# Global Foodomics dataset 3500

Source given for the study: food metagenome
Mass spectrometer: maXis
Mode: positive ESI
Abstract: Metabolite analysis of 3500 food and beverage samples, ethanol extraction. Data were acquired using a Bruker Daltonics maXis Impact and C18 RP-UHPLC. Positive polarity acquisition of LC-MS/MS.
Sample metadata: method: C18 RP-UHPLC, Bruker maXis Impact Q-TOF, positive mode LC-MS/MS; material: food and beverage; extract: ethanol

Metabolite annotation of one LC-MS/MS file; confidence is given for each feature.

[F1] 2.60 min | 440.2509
167.082[18] [C8H11N2O2+]
184.109[24] [C8H14N3O2+]
196.060[24] [C9H10NO4+]
211.146[15]
212.103[100] [C9H14N3O3+]
213.087[30] [C9H13N2O4+]
230.113[24] [C9H16N3O4+]
310.140[15] [C14H20N3O5+ (loss of C6H14N2O)]
327.165[37] [C14H23N4O5+ (loss of C6H11NO)]
440.250[18] [C20H34N5O6+ precursor]
Call: Ion C20H34N5O6+, likely [M+H]+ of C20H33N5O6; structure open.
Structure candidates for C20H33N5O6 [M+H]+, most likely first: CC(C)CC(N)C(=O)N1CCCC1C(=O)NC(CC(N)=O)C(=O)N1CCCC1C(=O)O (in silico) (6%); CCC(C)C(N)C(=O)N1CCCC1C(=O)NC(CC(N)=O)C(=O)N1CCCC1C(=O)O (in silico) (4%); not listed (90%)

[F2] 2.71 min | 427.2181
70.066[11] [C4H8N+]
140.072[15]
141.070[2]
169.134[12] [C9H17N2O+]
185.092[6] [C8H13N2O3+]
215.097[4]
215.139[100] [C10H19N2O3+]
216.141[12]
264.133[4]
266.108[3]
Call: Ion C19H31N4O7+, likely [M+H]+ of C19H30N4O7; structure open.

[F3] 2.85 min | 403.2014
70.066[19] [C4H8N+]
110.071[6] [C5H8N3+]
127.087[10] [C6H11N2O+]
150.059[10] [C5H12NO2S+]
155.081[37] [C7H11N2O2+]
169.131[7]
207.080[20]
304.132[100] [C12H22N3O4S+ (loss of C5H9NO)]
305.134[12]
306.131[5]
Call: Ion C17H31N4O5S+, likely [M+H]+ of C17H30N4O5S; structure open. Likely class: Polypeptides.
Structure candidates for C17H30N4O5S [M+H]+, most likely first: CSCCC(NC(=O)CNC(=O)C1CCCN1C(=O)C(N)C(C)C)C(=O)O (in silico) (20%); not listed (80%)
